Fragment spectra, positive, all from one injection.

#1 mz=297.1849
over 50% at m/z 297.184 [C20H25O2+ precursor].
15 to 50% at m/z 95.086 [C7H11+]; 189.127 [C13H17O+]; 201.127 [C14H17O+ (C6H8O lost)]; 279.173 [C20H23O+ (H2O lost)].
4 to 15% at m/z 81.070 [C6H9+]; 93.070 [C7H9+]; 107.086 [C8H11+]; 109.065 [C7H9O+]; 109.101 [C8H13+]; 119.085 [C9H11+]; 123.080 [C8H11O+]; 135.080 [C9H11O+]; 145.101 [C11H13+]; 147.117 [C11H15+]; 171.117 [C13H15+]; 251.180 [C19H23+ (CH2O2 lost)]; 269.190 [C19H25O+ (CO lost)].
The ion is C20H25O2+. RT 9.6 min.

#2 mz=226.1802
over 50% at m/z 180.174 [C12H22N+ (CH2O2 lost)]; 226.180 [C13H24NO2+ precursor].
15 to 50% at m/z 81.070 [C6H9+]; 83.086 [C6H11+]; 91.054 [C7H7+]; 93.070 [C7H9+]; 95.085 [C7H11+]; 97.101 [C7H13+]; 101.096 [C6H13O+]; 107.085 [C8H11+]; 109.101 [C8H13+]; 121.101; 133.101 [C10H13+ (C3H11NO2 lost)]; 163.148 [C12H19+ (CH5NO2 lost)]; 173.132 [C13H17+ (2 H2O + NH3 lost)]; 197.084; 198.126; 210.120.
The ion is C13H24NO2+. RT 9.2 min.

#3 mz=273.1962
over 50% at m/z 144.081 [C10H10N+].
4 to 15% at m/z 93.070 [C7H9+]; 95.085 [C7H11+]; 105.070 [C8H9+]; 119.085 [C9H11+]; 121.101; 133.065 [C9H9O+]; 157.101 [C12H13+]; 161.107 [C10H13N2+]; 167.107; 171.117 [C13H15+]; 215.143 [C15H19O+ (C2H6N2 lost)]; 255.175; 256.170 [C17H22NO+ (NH3 lost)].
Ion C17H25N2O+, likely [M+H]+ of C17H24N2O; structure open. Likely class: Indoles and derivatives. RT 9.5 min.
Candidates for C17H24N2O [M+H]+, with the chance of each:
- C7:0 Tryptamine, CCCCCCC(=O)NCCc1c[nH]c2ccccc12 (in silico): 10%
- not listed: 90%

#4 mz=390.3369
over 50% at m/z 390.337 [C25H44NO2+ precursor].
15 to 50% at m/z 81.070 [C6H9+]; 93.070 [C7H9+]; 95.086 [C7H11+]; 101.060 [C5H9O2+]; 107.085 [C8H11+]; 109.101 [C8H13+]; 118.086 [C5H12NO2+]; 121.101; 123.117 [C9H15+]; 135.117 [C10H15+]; 149.132 [C11H17+]; 186.149 [C10H20NO2+].
4 to 15% at m/z 105.070 [C8H9+]; 119.085 [C9H11+]; 133.101 [C10H13+]; 149.096 [C10H13O+]; 355.227.
Ion C25H44NO2+, likely [M+H]+ of C25H43NO2; structure open. RT 10.1 min.

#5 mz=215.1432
over 50% at m/z 215.143 [C15H19O+ precursor].
15 to 50% at m/z 145.101 [C11H13+ (C4H6O lost)]; 159.117 [C12H15+ (C3H4O lost)]; 173.096 [C12H13O+ (C3H6 lost)].
4 to 15% at m/z 81.070 [C6H9+]; 95.049 [C6H7O+]; 95.086 [C7H11+]; 107.086 [C8H11+]; 119.086 [C9H11+ (C6H8O lost)]; 131.086 [C10H11+ (C5H8O lost)]; 133.101 [C10H13+ (C5H6O lost)]; 157.101 [C12H13+ (C3H6O lost)]; 159.081 [C11H11O+ (C4H8 lost)]; 169.101 [C13H13+ (C2H6O lost)]; 173.132 [C13H17+ (C2H2O lost)]; 187.112 [C13H15O+ (C2H4 lost)]; 197.133 [C15H17+ (H2O lost)]; 200.119 [C14H16O+•].
The ion is C15H19O+. Likely class: Prenol lipids. RT 9.4 min.

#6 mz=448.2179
over 50% at m/z 155.070 [C8H11O3+].
4 to 15% at m/z 81.070 [C6H9+]; 87.044 [C4H7O2+]; 93.070 [C7H9+]; 95.086 [C7H11+]; 107.086 [C8H11+]; 109.101 [C8H13+]; 121.101; 133.101 [C10H13+]; 145.101 [C11H13+]; 173.081 [C8H13O4+]; 241.106 [C12H17O5+]; 259.117 [C12H19O6+]; 345.154 [C16H25O8+]; 405.201; 413.232; 431.196; 431.244.
Ion C20H34NO10+, likely [M+NH4]+ of C20H30O10; structure open. RT 9.7 min.
Candidates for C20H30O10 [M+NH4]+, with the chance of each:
- CC1CC(=O)OC(C)CC(=O)OC(C)CC(=O)OC(C)CC(=O)OC(C)CC(=O)O1: 47%
- not listed: 53%

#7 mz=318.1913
over 50% at m/z 83.049 [C5H7O+].
15 to 50% at m/z 101.060 [C5H9O2+]; 183.101 [C10H15O3+].
4 to 15% at m/z 201.112 [C10H17O4+]; 301.164 [C15H25O6+ (NH3 lost)].
Best ion formula, uncertain: C15H28NO6+. RT 9.7 min.

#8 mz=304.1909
over 50% at m/z 287.164 [C18H23O3+ (NH3 lost)].
15 to 50% at m/z 83.049 [C5H7O+]; 149.060 [C9H9O2+].
4 to 15% at m/z 137.096 [C9H13O+]; 203.106 [C13H15O2+]; 205.122 [C13H17O2+ (C5H9NO lost)]; 231.102 [C14H15O3+ (C4H11N lost)]; 245.154 [C16H21O2+ (C2H5NO lost)].
The ion is C18H26NO3+. RT 9.2 min.

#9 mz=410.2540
over 50% at m/z 81.070 [C6H9+]; 93.070 [C7H9+]; 95.049 [C6H7O+]; 95.085 [C7H11+]; 99.044 [C5H7O2+]; 105.070 [C8H9+]; 107.085 [C8H11+]; 109.065 [C7H9O+]; 109.101 [C8H13+]; 119.085 [C9H11+]; 121.101; 133.101 [C10H13+]; 135.080 [C9H11O+]; 145.101 [C11H13+]; 149.096 [C10H13O+]; 195.121; 357.206 [C22H29O4+ (2 H2O + NH3 lost)]; 375.216 [C22H31O5+ (H2O + NH3 lost)].
Ion C22H36NO6+, likely [M+NH4]+ of C22H32O6; structure open. RT 9.6 min.
Candidates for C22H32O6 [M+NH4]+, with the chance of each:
- Akaeolide, CCCC1C(=O)C2CCC3(C)CC(C)C(O3)C(O)C=C(C)C(=O)CC1OC2=O: 14%
- not listed: 86%

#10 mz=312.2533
over 50% at m/z 99.080 [C6H11O+]; 214.180 [C12H24NO2+ (C6H10O lost)]; 215.164 [C12H23O3+ (C6H11N lost)].
15 to 50% at m/z 81.070 [C6H9+]; 93.070 [C7H9+]; 95.085 [C7H11+]; 107.085 [C8H11+]; 109.101 [C8H13+]; 119.085 [C9H11+]; 121.101; 133.101 [C10H13+]; 159.117 [C12H15+]; 161.133 [C12H17+]; 173.132; 197.153 [C12H21O2+]; 201.164 [C15H21+]; 259.206 [C18H27O+ (2 H2O + NH3 lost)]; 277.216 [C18H29O2+ (H2O + NH3 lost)].
The ion is C18H34NO3+. RT 9.6 min.

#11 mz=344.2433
over 50% at m/z 86.096 [C5H12N+]; 298.238 [C17H32NO3+ (CH2O2 lost)].
15 to 50% at m/z 132.102 [C6H14NO2+]; 149.132.
4 to 15% at m/z 81.070 [C6H9+]; 93.070 [C7H9+]; 95.085 [C7H11+]; 107.085 [C8H11+]; 109.101 [C8H13+]; 167.143; 194.154; 230.175 [C12H24NO3+]; 280.227.
Level 3: related to FA 12:2 amide of leucine, with +H2O2 (+34.0055 Da). 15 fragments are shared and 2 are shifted. Likely C18H33NO5, observed as [M+H]+. The formula is firmer than the structure. RT 9.7 min.

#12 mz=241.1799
over 50% at m/z 99.080 [C6H11O+].
15 to 50% at m/z 81.070 [C6H9+]; 95.085 [C7H11+]; 97.101 [C7H13+]; 107.085 [C8H11+]; 109.101 [C8H13+]; 121.101; 123.117 [C9H15+]; 125.096 [C8H13O+]; 163.148 [C12H19+ (C2H6O3 lost)]; 209.153 [C13H21O2+ (CH4O lost)]; 241.180 [C14H25O3+ precursor].
4 to 15% at m/z 83.086 [C6H11+]; 93.070 [C7H9+]; 95.049 [C6H7O+]; 191.143 [C13H19O+ (CH6O2 lost)]; 195.174 [C13H23O+ (CH2O2 lost)]; 223.168 [C14H23O2+ (H2O lost)].
The ion is C14H25O3+. RT 9.5 min.

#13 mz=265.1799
over 50% at m/z 265.180 [C16H25O3+ precursor].
15 to 50% at m/z 247.169 [C16H23O2+ (H2O lost)].
4 to 15% at m/z 81.070 [C6H9+]; 95.085 [C7H11+]; 101.060 [C5H9O2+]; 107.085 [C8H11+]; 109.101 [C8H13+]; 121.101; 133.101 [C10H13+]; 145.101 [C11H13+]; 147.117 [C11H15+]; 149.096 [C10H13O+]; 191.106 [C12H15O2+ (C4H10O lost)]; 205.122 [C13H17O2+ (C3H8O lost)]; 209.117 [C12H17O3+ (C4H8 lost)]; 219.174 [C15H23O+ (CH2O2 lost)]; 233.117; 233.153.
Level 3: related to the [M+H-H2O]+ ion of 2-Methyl-6-methylidene-9-propan-2-yl-11-oxatricyclo[6.2.1.01,5]undecan-8-ol, C=C1CC2(O)OC3(CC2C(C)C)C(C)CCC13, with +CH2O2 (+46.0055 Da). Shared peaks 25, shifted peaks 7. That gives C16H25O3+. The formula is firmer than the structure. RT 9.8 min.

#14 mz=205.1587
over 50% at m/z 205.159 [C14H21O+ precursor].
15 to 50% at m/z 145.101 [C11H13+ (C3H8O lost)].
4 to 15% at m/z 85.028; 95.086 [C7H11+]; 105.070 [C8H9+]; 107.086 [C8H11+ (C6H10O lost)]; 119.085 [C9H11+ (C5H10O lost)]; 121.101; 131.085 [C10H11+ (C4H10O lost)]; 135.080 [C9H11O+ (C5H10 lost)]; 147.117 [C11H15+ (C3H6O lost)]; 149.060; 149.096 [C10H13O+ (C4H8 lost)]; 159.117 [C12H15+ (C2H6O lost)]; 161.132 [C12H17+ (C2H4O lost)]; 163.112 [C11H15O+ (C3H6 lost)]; 187.112; 187.148 [C14H19+ (H2O lost)].
The ion is C14H21O+. RT 9.8 min.

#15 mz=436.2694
over 50% at m/z 355.227 [C23H31O3+ (CH7NO3 lost)]; 373.238 [C23H33O4+ (CH5NO2 lost)]; 401.233 [C24H33O5+ (H2O + NH3 lost)].
15 to 50% at m/z 83.049 [C5H7O+]; 95.085 [C7H11+]; 107.086 [C8H11+]; 109.101 [C8H13+]; 121.101; 309.221 [C22H29O+]; 327.232 [C22H31O2+].
4 to 15% at m/z 93.070 [C7H9+]; 101.060 [C5H9O2+]; 105.070 [C8H9+]; 119.085 [C9H11+]; 133.101 [C10H13+]; 281.225 [C21H29+]; 383.222 [C24H31O4+ (2 H2O + NH3 lost)]; 419.249.
Ion C24H38NO6+, likely [M+NH4]+ of C24H34O6; structure open. RT 9.5 min.
Candidates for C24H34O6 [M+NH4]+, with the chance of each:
- CC(C)C1=CC23CCC4C(C)(C(=O)O)CCCC4(C)C2CC1C(C(=O)O)C3C(=O)O: 36%
- CC(C)C1=CC23CCC4C(C)(C(=O)O)CCCC4(C)C2CC1C(OC=O)C3C(=O)O: 6%
- CC(C)C12C=C3C(CC4C(C)(C(=O)O)CCCC4(C)C3CC1)C(C(=O)O)C2C(=O)O: 4%
- not listed: 54%

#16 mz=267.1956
over 50% at m/z 81.070 [C6H9+]; 93.070 [C7H9+]; 95.085 [C7H11+]; 105.070 [C8H9+]; 107.085 [C8H11+]; 109.101 [C8H13+]; 119.085 [C9H11+]; 121.101; 133.101 [C10H13+]; 135.117 [C10H15+]; 147.117 [C11H15+]; 163.059; 203.179 [C15H23+ (CH2O2 + H2O lost)]; 249.185 [C16H25O2+ (H2O lost)]; 267.194 [C16H27O3+ precursor].
15 to 50% at m/z 162.055; 235.133; 249.149.
The ion is C16H27O3+. RT 9.5 min.

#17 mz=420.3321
over 50% at m/z 135.117 [C10H15+]; 195.123 [C8H19O5+].
15 to 50% at m/z 89.060; 95.086 [C7H11+]; 107.086 [C8H11+]; 109.101 [C8H13+]; 121.101; 133.086; 153.127 [C10H17O+]; 191.179 [C14H23+].
4 to 15% at m/z 83.086 [C6H11+]; 93.070 [C7H9+]; 97.065 [C6H9O+]; 125.096 [C8H13O+]; 149.132 [C11H17+]; 151.096 [C6H15O4+]; 177.112; 209.190 [C14H25O+].
Ion C22H46NO6+, likely [M+NH4]+ of C22H42O6; structure open. RT 9.7 min.

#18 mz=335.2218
over 50% at m/z 109.101 [C8H13+]; 271.206 [C19H27O+ (CH2O2 + H2O lost)]; 299.200 [C20H27O2+ (2 H2O lost)].
15 to 50% at m/z 81.070 [C6H9+]; 93.070 [C7H9+]; 95.086 [C7H11+]; 107.085 [C8H11+]; 119.085 [C9H11+]; 121.101; 133.101 [C10H13+]; 317.210 [C20H29O3+ (H2O lost)]; 335.221 [C20H31O4+ precursor].
4 to 15% at m/z 135.080 [C9H11O+]; 145.101 [C11H13+]; 147.117 [C11H15+]; 151.112 [C10H15O+]; 173.132 [C13H17+]; 243.211.
Level 3: related to the [M+H-2H2O]+ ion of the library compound, CC1CCC2(CO)C(C(=O)O)=CCCC2C1(C)CCC(CO)CCO, with +O (+15.9949 Da). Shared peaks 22, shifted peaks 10. Ion formula C20H31O4+. The scaffold is a hypothesis. RT 9.5 min.

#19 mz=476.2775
over 50% at m/z 335.258 [C21H35O3+].
15 to 50% at m/z 81.070 [C6H9+]; 93.070 [C7H9+]; 95.086 [C7H11+]; 105.070 [C8H9+]; 107.086 [C8H11+]; 109.065 [C7H9O+]; 109.101 [C8H13+]; 119.086 [C9H11+]; 121.101; 133.101 [C10H13+]; 134.081 [C5H12NO3+]; 145.101 [C11H13+].
4 to 15% at m/z 95.049 [C6H7O+]; 123.117 [C9H15+]; 135.080 [C9H11O+]; 149.096 [C10H13O+]; 159.117 [C12H15+].
Lipid: LPE 18:3 (C23H42NO7P, [M+H]+). RT 9.7 min.

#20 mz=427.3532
over 50% at m/z 427.353 [C24H47N2O4+ precursor].
15 to 50% at m/z 116.071 [C5H10NO2+]; 158.081 [C7H12NO3+]; 368.280 [C21H38NO4+ (C3H9N lost)].
4 to 15% at m/z 81.070 [C6H9+]; 95.086 [C7H11+]; 109.101 [C8H13+]; 112.076 [C6H10NO+]; 350.269 [C21H36NO3+ (C3H11NO lost)].
up to 4% at m/z 88.076 [C4H10NO+]; 93.070 [C7H9+]; 105.070 [C8H9+]; 107.086 [C8H11+]; 109.065 [C7H9O+]; 119.086 [C9H11+]; 121.101; 133.101 [C10H13+]; 145.101 [C11H13+].
The ion is C24H47N2O4+. RT 9.1 min.

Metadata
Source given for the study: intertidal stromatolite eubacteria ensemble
Acquired on: Q Exactive
Setting: stromatolite barrage pool
Site: S10
Material: pool water (dissolved organic matter)
Method: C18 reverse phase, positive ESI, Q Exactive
Extract: methanol (100%)
Project: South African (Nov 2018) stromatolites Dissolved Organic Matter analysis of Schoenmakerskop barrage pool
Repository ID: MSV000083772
